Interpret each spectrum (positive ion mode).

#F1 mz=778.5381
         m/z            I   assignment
    778.5396          100  precursor
    184.0730           25 C5H15NO4P+
    754.5392           16
    689.5570            2
    371.1012            1
    355.0696            1
Level 3: PC 36:6 | C44H76NO8P | [M+H]+. Only the total of carbons and double bonds is known. Eluted at 331 s.

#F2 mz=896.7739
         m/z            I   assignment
    599.5015          100  C39H67O4+
    879.7413           96 C57H99O6+ (NH3 lost)
    896.7675           84  precursor
    601.5131           19
    597.4885           16  C39H65O4+
    861.7334           10 C57H97O5+ (H2O + NH3 lost)
    600.5292            9
    263.2365            9   C18H31O+
    601.1015            8
    337.2737            8  C21H37O3+
    601.2923            6
    893.8984            6
Lipid: TG 54:6 (C57H98O6, [M+NH4]+). Only the total of carbons and double bonds is known. Eluted at 604 s.

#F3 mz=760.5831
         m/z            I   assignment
    760.5861          100  precursor
    184.0727           27 C5H15NO4P+
    758.5726           26
    617.5860           10  C41H77O3+
    619.5916            4
    579.5321            1  C37H71O4+
Fragments are those of a phosphatidylcholine. Mass fits PC 34:1, C42H82NO8P, as [M+H]+. Sum composition; the individual chains are not resolved. Eluted at 484 s.

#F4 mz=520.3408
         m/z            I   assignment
    520.3394          100  precursor
    184.0734           43 C5H15NO4P+
    502.3301           16 C26H49NO6P+ (H2O lost)
    104.1080            9   C5H14NO+
    124.9998            2   C2H6O4P+
    518.6786            2
     86.0974            2    C5H12N+
Lipid: LPC 18:2 (C26H50NO7P, [M+H]+). Eluted at 88 s.

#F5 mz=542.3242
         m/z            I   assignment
    542.3224          100  precursor
    184.0730           28 C5H15NO4P+
    525.1778           11
    523.2664            9
    469.1187            9
    524.3112            7 C28H47NO6P+ (H2O lost)
    104.1077            4   C5H14NO+
    453.1660            3
    413.0580            3
    450.1513            2
    124.9995            2   C2H6O4P+
    525.3931            2
    506.2200            2
    483.2362            2
lysophosphatidylcholine; LPC 20:5; C28H48NO7P; [M+H]+. The chain is known only by its carbons and double bonds. Eluted at 62 s.

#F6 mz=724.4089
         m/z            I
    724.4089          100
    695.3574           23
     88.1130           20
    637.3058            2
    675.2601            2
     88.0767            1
Not annotated. Eluted at 161 s.

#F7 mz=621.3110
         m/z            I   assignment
    621.3092          100  precursor
    509.1855           45 C25H35O7P2+
    565.2484           28 C29H43O7P2+ (C4H8 lost)
    453.1230           14 C21H27O7P2+
    223.0516            9 C11H12O3P+
    279.1145            8
    335.1774            8
    271.2056            6   C19H27O+
    433.1535            3 C19H31O7P2+
    397.0598            3 C17H19O7P2+
    215.1424            2   C15H19O+
Likely formula C33H50O7P2 ([M+H]+, ion C33H51O7P2+). Likely class: Benzene and substituted derivatives. Eluted at 282 s.
Structure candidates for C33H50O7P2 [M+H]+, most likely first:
  CC(C)(C)c1ccc(OP2OCC3(CO2)COP(=O)(Oc2ccc(C(C)(C)C)cc2C(C)(C)C)OC3)c(C(C)(C)C)c1: 0.30
  CC(C)(C)c1ccc(OP2(=O)OCC3(CO2)COP(=O)(c2ccc(C(C)(C)C)cc2C(C)(C)C)OC3)c(C(C)(C)C)c1 (in silico): 0.04
  something else: 0.66

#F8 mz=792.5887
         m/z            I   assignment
    792.5903          100  precursor
    184.0731           29 C5H15NO4P+
    772.5847           13
    734.5671            2
    651.5351            2
[M+H]+ of PC O-38:6, C46H82NO7P (rule-based lipid annotation). Only the total of carbons and double bonds is known. Eluted at 397 s.

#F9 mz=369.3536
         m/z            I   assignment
    369.3511          100  precursor
    147.1158           18    C11H15+
    161.1317           12    C12H17+
    175.1474            9    C13H19+
    135.1171            7    C10H15+
    133.0984            7
    149.1325            6    C11H17+
    287.2725            6 C21H35+ (C6H10 lost)
     81.0690            5      C6H9+
    243.2101            4    C18H27+
    201.1713            4
    193.1946            4    C14H25+
    119.0848            4     C9H11+
    215.1827            4
    121.0986            4
    203.1811            4    C15H23+
    233.2281            4    C17H29+
    219.2065            3
     69.0714            3
    105.0713            3      C8H9+
    163.1489            3    C12H19+
    259.2394            2
    257.2306            2
    151.1486            2    C11H19+
    205.1919            2
    179.1796            2    C13H23+
    285.2563            2 C21H33+ (C6H12 lost)
    131.0859            2    C10H11+
     95.0870            2
     55.0629            2
    189.1667            2
    177.1652            2    C13H21+
    159.1143            1
    137.1313            1    C10H17+
    123.1248            1
    273.2647            1
The ion is C27H45+. Likely class: Steroids and steroid derivatives. Eluted at 627 s.

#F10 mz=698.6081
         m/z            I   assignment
    369.3516          100    C27H45+
    698.6075           36  precursor
    370.3554           18
    371.3583           12
    663.5740            8 C45H75O3+ (H2O + NH3 lost)
    681.5745            5
Likely formula C45H76O4 ([M+NH4]+, ion C45H80NO4+). Likely class: Steroids and steroid derivatives. Eluted at 530 s.

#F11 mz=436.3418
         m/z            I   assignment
    149.0223          100    C8H5O3+
    436.3419           79  precursor
    391.2834           74 C24H39O4+ (C2H7N lost)
    167.0332           17    C8H7O4+
    279.1588           11  C16H23O4+
Likely formula C26H42O4 ([M+NH4]+, ion C26H46NO4+). Likely class: Benzene and substituted derivatives. Eluted at 519 s.

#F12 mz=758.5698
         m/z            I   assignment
    758.5704          100  precursor
    184.0731           31 C5H15NO4P+
    523.2609           13
    159.0805            2   C11H11O+
    523.3543            2
    383.3326            2   C27H43O+
PC 34:2, C42H80NO8P, [M+H]+; phosphatidylcholine by its class-specific fragments. Sum composition; the individual chains are not resolved. Eluted at 321 s.

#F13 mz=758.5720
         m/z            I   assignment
    758.5638          100  precursor
    184.0727           47 C5H15NO4P+
    756.1428           12
    124.9994            5   C2H6O4P+
    184.8575            5
    496.3386            5 C24H51NO7P+
    185.0635            4
    184.9586            4
    185.1667            3
     86.0972            2    C5H12N+
    575.5002            2
    502.3276            2 C26H49NO6P+
Fragments are those of a phosphatidylcholine. Mass fits PC 34:2, C42H80NO8P, as [M+H]+. Sum composition; the individual chains are not resolved. Eluted at 379 s.

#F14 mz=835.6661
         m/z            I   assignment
    835.6664          100  precursor
    776.5925           20 C44H84NNaO6P+ (C3H9N lost)
    652.6004           12
    830.6019            1
    804.5920            1
Lipid SM 42:2;O2 (C47H93N2O6P, [M+Na]+); chains and positions are not fixed. Eluted at 469 s.

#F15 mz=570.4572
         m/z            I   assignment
    570.4589          100  precursor
    371.2283           37  C16H35O9+
    133.0859            9   C6H13O3+
    548.3712            7
    511.2803            6
    177.1118            5   C8H17O4+
    553.4312            4 C29H61O9+ (NH3 lost)
     89.0603            3    C4H9O2+
    184.0730            3
    327.2008            2  C14H31O8+
Likely formula C29H60O9 ([M+NH4]+, ion C29H64NO9+). Eluted at 114 s.
Structure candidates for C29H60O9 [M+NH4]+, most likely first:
  CCCCCCCCCCCC(C)OCCOCCOCCOCCOCCOCCOCCOCCO: 0.23
  CCCCCCCCCCCCCOCCOCCOCCOCCOCCOCCOCCOCCO: 0.06
  CCCCCCC(CCCCCC)OCCOCCOCCOCCOCCOCCOCCOCCO (in silico): 0.03
  something else: 0.68

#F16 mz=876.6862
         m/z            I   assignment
    876.6810          100  precursor
    184.0721           19 C5H15NO4P+
    841.7097           17
    841.6443            3 C52H90O6P+ (H2O + NH3 lost)
    577.5206            3  C37H69O4+
    789.6173            2 C48H86O6P+ (C4H9NO lost)
    603.5344            2  C39H71O4+
    818.6596            1
    783.5767            1
    818.7007            1
[M+H]+ of PC O-44:6, C52H94NO7P (rule-based lipid annotation). Sum composition; the individual chains are not resolved. Eluted at 506 s.

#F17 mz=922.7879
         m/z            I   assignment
    922.7845          100  precursor
    601.5183           84  C39H69O4+
    905.7615           31 C59H101O6+ (NH3 lost)
    623.5040           30  C41H67O4+
    625.5199           27  C41H69O4+
    287.2376            7   C20H31O+
    339.2903            6  C21H39O3+
    337.2749            6  C21H37O3+
    599.5045            5  C39H67O4+
    269.2267            5    C20H29+
    916.8375            4
    203.1793            4    C15H23+
[M+NH4]+ of TG 56:7, C59H100O6 (rule-based lipid annotation). Only the total of carbons and double bonds is known. Eluted at 614 s.

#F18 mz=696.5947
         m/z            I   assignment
    369.3524          100    C27H45+
    696.5892           73  precursor
    581.5414           46
    678.6760           41
    643.6057           20
    311.2213           12  C18H31O4+
    293.2099           11  C18H29O3+
    661.6152           11
    370.3544            8
    660.6655            8
    337.2727            7  C21H37O3+
    325.3084            5  C21H41O2+
    618.1815            5
    679.5633            5 C45H75O4+ (NH3 lost)
The ion is C45H78NO4+. Likely class: Steroids and steroid derivatives. Eluted at 549 s.

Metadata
Source: Mus musculus
Treatment: maternal Western diet plus BPA
Material: plasma
Time: 10 months
Data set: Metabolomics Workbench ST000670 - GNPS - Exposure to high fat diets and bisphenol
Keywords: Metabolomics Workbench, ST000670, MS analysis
